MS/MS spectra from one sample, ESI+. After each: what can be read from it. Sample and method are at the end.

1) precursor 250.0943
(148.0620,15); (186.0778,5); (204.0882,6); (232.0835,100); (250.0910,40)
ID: Ion C10H12N5O3+, likely [M+H]+ of C10H11N5O3; structure open. RT = 59 s.
Ranked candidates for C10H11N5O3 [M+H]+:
O=C(O)C(=CCNc1ncnc2nc[nH]c12)CO (in silico) 0.08
8,5'-Cyclo-2'-deoxyadenosine, Nc1ncnc2c1nc1n2C2CC(O)C(O2)C1O 0.06
not listed 0.86
Peak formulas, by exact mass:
250.0910 = precursor
232.0835 = C10H10N5O2+
204.0882 = C9H10N5O+
186.0778 = C9H8N5+
148.0620 = C6H6N5+

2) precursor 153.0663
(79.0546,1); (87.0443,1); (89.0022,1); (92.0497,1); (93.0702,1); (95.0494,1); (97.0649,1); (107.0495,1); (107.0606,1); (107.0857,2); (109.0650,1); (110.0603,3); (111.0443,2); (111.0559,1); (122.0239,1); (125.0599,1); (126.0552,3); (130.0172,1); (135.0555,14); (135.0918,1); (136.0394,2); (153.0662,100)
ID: Ion C7H9N2O2+, likely [M+H]+ of C7H8N2O2; structure open. RT = 63 s.
Peak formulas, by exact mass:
153.0662 = precursor
136.0394 = C7H6NO2+
135.0555 = C7H7N2O+
126.0552 = C6H8NO2+
122.0239 = C6H4NO2+
111.0559 = C5H7N2O+
111.0443 = C6H7O2+
110.0603 = C6H8NO+
107.0606 = C6H7N2+
97.0649 = C6H9O+
95.0494 = C6H7O+
92.0497 = C6H6N+
87.0443 = C4H7O2+
79.0546 = C6H7+

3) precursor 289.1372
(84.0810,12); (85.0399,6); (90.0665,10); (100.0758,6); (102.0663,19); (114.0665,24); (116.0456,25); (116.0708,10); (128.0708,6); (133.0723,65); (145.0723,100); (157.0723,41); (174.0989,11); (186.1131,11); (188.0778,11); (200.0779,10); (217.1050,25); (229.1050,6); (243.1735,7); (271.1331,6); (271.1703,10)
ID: Composition C8H17N8O4+; not identified further. RT = 72 s.
Peak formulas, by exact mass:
229.1050 = C7H13N6O3+
217.1050 = C6H13N6O3+
200.0779 = C6H10N5O3+
188.0778 = C5H10N5O3+
174.0989 = C5H12N5O2+
157.0723 = C5H9N4O2+
145.0723 = C4H9N4O2+
116.0456 = C3H6N3O2+
114.0665 = C4H8N3O+
102.0663 = C3H8N3O+
85.0399 = C3H5N2O+

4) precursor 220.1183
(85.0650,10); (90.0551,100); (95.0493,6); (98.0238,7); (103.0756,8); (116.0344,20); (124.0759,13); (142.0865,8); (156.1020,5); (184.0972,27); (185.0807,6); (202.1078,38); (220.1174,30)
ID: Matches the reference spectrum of pantothenic acid. Formula C9H17NO5, ion [M+H]+, structure CC(C)(CO)C(O)C(=O)NCCC(=O)O. Compound class: Organic oxygen compounds / Organooxygen compounds. RT = 107 s.
Peak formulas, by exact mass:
220.1174 = precursor
202.1078 = C9H16NO4+
184.0972 = C9H14NO3+
156.1020 = C8H14NO2+
142.0865 = C7H12NO2+
124.0759 = C7H10NO+
116.0344 = C4H6NO3+
103.0756 = C5H11O2+
98.0238 = C4H4NO2+
95.0493 = C6H7O+
90.0551 = C3H8NO2+
85.0650 = C5H9O+

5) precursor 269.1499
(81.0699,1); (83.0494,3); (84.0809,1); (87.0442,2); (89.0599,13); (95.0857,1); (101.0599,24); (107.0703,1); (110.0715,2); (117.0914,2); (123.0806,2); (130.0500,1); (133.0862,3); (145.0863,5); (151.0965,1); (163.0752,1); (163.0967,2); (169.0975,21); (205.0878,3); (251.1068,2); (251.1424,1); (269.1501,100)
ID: Ion formula probably C13H21N2O4+. RT = 118 s.
Peak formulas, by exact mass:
269.1501 = precursor
169.0975 = C8H13N2O2+
163.0967 = C7H15O4+
163.0752 = C10H11O2+
151.0965 = C6H15O4+
145.0863 = C7H13O3+
130.0500 = C5H8NO3+
123.0806 = C8H11O+
117.0914 = C6H13O2+
107.0703 = C4H11O3+
101.0599 = C5H9O2+
95.0857 = C7H11+
89.0599 = C4H9O2+
87.0442 = C4H7O2+
84.0809 = C5H10N+
83.0494 = C5H7O+
81.0699 = C6H9+

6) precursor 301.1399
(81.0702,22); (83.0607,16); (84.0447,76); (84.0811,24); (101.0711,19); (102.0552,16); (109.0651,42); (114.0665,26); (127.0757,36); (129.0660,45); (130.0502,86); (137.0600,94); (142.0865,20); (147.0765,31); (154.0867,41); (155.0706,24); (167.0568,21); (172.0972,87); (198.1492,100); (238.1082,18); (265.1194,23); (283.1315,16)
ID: Composition C13H21N2O6+; not identified further. Likely class: Carboxylic acids and derivatives. RT = 157 s.
Peak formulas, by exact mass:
265.1194 = C13H17N2O4+
238.1082 = C12H16NO4+
198.1492 = C11H20NO2+
172.0972 = C8H14NO3+
155.0706 = C8H11O3+
154.0867 = C8H12NO2+
147.0765 = C5H11N2O3+
142.0865 = C7H12NO2+
137.0600 = C8H9O2+
130.0502 = C5H8NO3+
129.0660 = C5H9N2O2+
127.0757 = C7H11O2+
109.0651 = C7H9O+
102.0552 = C4H8NO2+
101.0711 = C4H9N2O+
84.0811 = C5H10N+
84.0447 = C4H6NO+
83.0607 = C4H7N2+
81.0702 = C6H9+

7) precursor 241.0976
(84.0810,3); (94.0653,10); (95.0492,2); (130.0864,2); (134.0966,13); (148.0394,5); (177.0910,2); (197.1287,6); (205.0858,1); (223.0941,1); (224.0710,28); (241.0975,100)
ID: Ion C14H13N2O2+, likely [M+H]+ of C14H12N2O2; structure open. RT = 188 s.
Peak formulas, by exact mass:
241.0975 = precursor
224.0710 = C14H10NO2+
148.0394 = C8H6NO2+
95.0492 = C6H7O+
94.0653 = C6H8N+

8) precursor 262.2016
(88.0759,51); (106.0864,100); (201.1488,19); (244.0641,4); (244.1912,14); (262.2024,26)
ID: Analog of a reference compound (O=C(CCCCCCCCCO)N(CCO)CCO); mass difference -14.0157, -CH2. That gives C13H27NO4 ([M+H]+). Most simply one CH2 fewer (demethylated form or lower homolog), position undetermined. The scaffold is a hypothesis. RT = 255 s.
Peak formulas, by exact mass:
262.2024 = precursor
244.1912 = C13H26NO3+
201.1488 = C11H21O3+
106.0864 = C4H12NO2+
88.0759 = C4H10NO+

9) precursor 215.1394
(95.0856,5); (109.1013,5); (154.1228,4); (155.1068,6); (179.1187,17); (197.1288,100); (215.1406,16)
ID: [M+H]+, C10H18N2O3, C(CCCCC1NC(=O)NC1C)C(=O)O, Dethiobiotin [level 2] No standard was run, so an isomer is possible. Class: Lipids and lipid-like molecules / Fatty Acyls. RT = 259 s.
Peak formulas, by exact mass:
215.1406 = precursor
197.1288 = C10H17N2O2+
179.1187 = C10H15N2O+
154.1228 = C9H16NO+
109.1013 = C8H13+
95.0856 = C7H11+

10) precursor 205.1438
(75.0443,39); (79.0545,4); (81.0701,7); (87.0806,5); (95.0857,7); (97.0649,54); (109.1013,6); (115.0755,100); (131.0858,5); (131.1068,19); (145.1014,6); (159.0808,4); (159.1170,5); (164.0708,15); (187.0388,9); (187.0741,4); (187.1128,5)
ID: Ion C10H21O4+, likely [M+H]+ of C10H20O4; structure open. RT = 274 s.
Peak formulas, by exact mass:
131.1068 = C7H15O2+
115.0755 = C6H11O2+
109.1013 = C8H13+
97.0649 = C6H9O+
95.0857 = C7H11+
87.0806 = C5H11O+
81.0701 = C6H9+
79.0545 = C6H7+
75.0443 = C3H7O2+

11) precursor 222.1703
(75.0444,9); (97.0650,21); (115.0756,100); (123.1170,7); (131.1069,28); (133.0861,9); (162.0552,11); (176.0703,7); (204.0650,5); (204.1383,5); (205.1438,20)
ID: Ion C10H24NO4+, likely [M+NH4]+ of C10H20O4; structure open. RT = 277 s.
Peak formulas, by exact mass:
205.1438 = C10H21O4+
131.1069 = C7H15O2+
123.1170 = C9H15+
115.0756 = C6H11O2+
97.0650 = C6H9O+
75.0444 = C3H7O2+

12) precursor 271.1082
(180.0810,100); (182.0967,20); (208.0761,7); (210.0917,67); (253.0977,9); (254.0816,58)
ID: Ion C15H15N2O3+, likely [M+H]+ of C15H14N2O3; structure open. RT = 292 s.
Ranked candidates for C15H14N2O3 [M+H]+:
10,11-Dihydro-10,11-dihydroxycarbamazepine, NC(=O)N1c2ccccc2C(O)C(O)c2ccccc21 0.15
not listed 0.85
Peak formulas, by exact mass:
254.0816 = C15H12NO3+
253.0977 = C15H13N2O2+
210.0917 = C14H12NO+
208.0761 = C14H10NO+
182.0967 = C13H12N+
180.0810 = C13H10N+

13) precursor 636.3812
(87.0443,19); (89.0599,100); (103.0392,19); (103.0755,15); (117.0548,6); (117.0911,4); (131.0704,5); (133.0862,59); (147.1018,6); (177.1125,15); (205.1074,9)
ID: Ion C27H58NO15+, likely [M+NH4]+ of C27H54O15; structure open. Likely class: Carboxylic acids and derivatives. RT = 311 s.
Ranked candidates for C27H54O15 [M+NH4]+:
O=C(O)CCOCCOCCOCCOCCOCCOCCOCCOCCOCCOCCOCCOCCO 0.18
COC(=O)COCCOCCOCCOCCOCCOCCOCCOCCOCCOCCOCCOCCO 0.13
O=COCCOCCOCCOCCOCCOCCOCCOCCOCCOCCOCCOCCOCCO (in silico) 0.05
not listed 0.64
Peak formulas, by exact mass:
205.1074 = C9H17O5+
177.1125 = C8H17O4+
147.1018 = C7H15O3+
131.0704 = C6H11O3+
117.0911 = C6H13O2+
117.0548 = C5H9O3+
103.0755 = C5H11O2+
103.0392 = C4H7O3+
89.0599 = C4H9O2+
87.0443 = C4H7O2+

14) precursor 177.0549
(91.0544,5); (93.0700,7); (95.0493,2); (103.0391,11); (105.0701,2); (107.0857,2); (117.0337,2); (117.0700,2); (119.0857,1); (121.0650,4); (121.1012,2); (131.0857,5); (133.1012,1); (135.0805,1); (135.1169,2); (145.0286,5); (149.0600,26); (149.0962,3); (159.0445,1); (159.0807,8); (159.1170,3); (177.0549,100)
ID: Composition C10H9O3+; not identified further. RT = 323 s.
Peak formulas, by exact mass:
177.0549 = precursor
159.0445 = C10H7O2+
149.0600 = C9H9O2+
145.0286 = C9H5O2+
121.0650 = C8H9O+
117.0337 = C8H5O+
105.0701 = C8H9+
95.0493 = C6H7O+
93.0700 = C7H9+
91.0544 = C7H7+

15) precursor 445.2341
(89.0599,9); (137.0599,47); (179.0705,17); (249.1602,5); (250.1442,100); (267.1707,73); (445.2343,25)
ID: Ion C24H33N2O6+, likely [M+H]+ of C24H32N2O6; structure open. Likely class: Phenols. RT = 328 s.
Ranked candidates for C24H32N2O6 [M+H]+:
JBIR-94, COc1cc(CCC(=O)NCCCCNC(=O)CCc2ccc(O)c(OC)c2)ccc1O 0.50
COc1ccc(CCC(=O)NCCCCNC(=O)CCc2ccc(OC)c(O)c2)cc1O (in silico) 0.05
not listed 0.45
Peak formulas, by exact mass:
445.2343 = precursor
267.1707 = C14H23N2O3+
250.1442 = C14H20NO3+
249.1602 = C14H21N2O2+
179.0705 = C10H11O3+
137.0599 = C8H9O2+

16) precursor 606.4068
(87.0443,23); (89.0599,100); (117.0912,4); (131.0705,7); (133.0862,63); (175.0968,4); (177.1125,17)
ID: Ion C27H60NO13+, likely [M+NH4]+ of C27H56O13; structure open. Likely class: Organooxygen compounds. RT = 335 s.
Peak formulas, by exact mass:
177.1125 = C8H17O4+
175.0968 = C8H15O4+
131.0705 = C6H11O3+
117.0912 = C6H13O2+
89.0599 = C4H9O2+
87.0443 = C4H7O2+

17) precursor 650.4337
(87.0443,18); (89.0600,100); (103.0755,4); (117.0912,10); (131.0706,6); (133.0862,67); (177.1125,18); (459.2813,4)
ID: Ion C29H64NO14+, likely [M+NH4]+ of C29H60O14; structure open. Likely class: Organooxygen compounds. RT = 340 s.
Peak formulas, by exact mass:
459.2813 = C20H43O11+
177.1125 = C8H17O4+
131.0706 = C6H11O3+
117.0912 = C6H13O2+
103.0755 = C5H11O2+
89.0600 = C4H9O2+
87.0443 = C4H7O2+

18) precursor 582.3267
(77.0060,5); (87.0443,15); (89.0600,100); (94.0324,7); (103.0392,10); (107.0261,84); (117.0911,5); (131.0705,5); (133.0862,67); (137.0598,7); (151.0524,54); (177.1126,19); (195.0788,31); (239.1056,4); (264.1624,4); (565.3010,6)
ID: Ion C24H53ClNO12+, likely [M+NH4]+ of C24H49ClO12; structure open. Likely class: Organooxygen compounds. RT = 344 s.
Ranked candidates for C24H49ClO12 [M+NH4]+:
OCCOCCOCCOCCOCCOCCOCCOCCOCCOCCOCCOCCCl 0.47
not listed 0.53
Peak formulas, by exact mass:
239.1056 = C10H20ClO4+
195.0788 = C8H16ClO3+
177.1126 = C8H17O4+
151.0524 = C6H12ClO2+
137.0598 = C8H9O2+
131.0705 = C6H11O3+
117.0911 = C6H13O2+
107.0261 = C4H8ClO+
103.0392 = C4H7O3+
89.0600 = C4H9O2+
87.0443 = C4H7O2+

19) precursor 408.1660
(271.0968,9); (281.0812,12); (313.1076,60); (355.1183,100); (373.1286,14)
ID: Ion C20H26NO8+, likely [M+NH4]+ of C20H22O8; structure open. RT = 356 s.
Ranked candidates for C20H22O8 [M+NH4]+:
COc1cc(CCC(=O)O)cc(-c2cc(CCC(=O)O)cc(OC)c2O)c1O 0.19
not listed 0.81
Peak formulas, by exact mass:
373.1286 = C20H21O7+
355.1183 = C20H19O6+
313.1076 = C18H17O5+
281.0812 = C17H13O4+
271.0968 = C16H15O4+

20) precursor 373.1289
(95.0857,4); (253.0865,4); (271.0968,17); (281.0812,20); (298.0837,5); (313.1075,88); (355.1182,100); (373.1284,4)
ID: Composition C20H21O7+; not identified further. RT = 357 s.
Peak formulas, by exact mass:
373.1284 = precursor
355.1182 = C20H19O6+
313.1075 = C18H17O5+
281.0812 = C17H13O4+
271.0968 = C16H15O4+
253.0865 = C16H13O3+
95.0857 = C7H11+

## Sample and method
Source given for the study: environmental samples
MS platform: Q Exactive
Preparation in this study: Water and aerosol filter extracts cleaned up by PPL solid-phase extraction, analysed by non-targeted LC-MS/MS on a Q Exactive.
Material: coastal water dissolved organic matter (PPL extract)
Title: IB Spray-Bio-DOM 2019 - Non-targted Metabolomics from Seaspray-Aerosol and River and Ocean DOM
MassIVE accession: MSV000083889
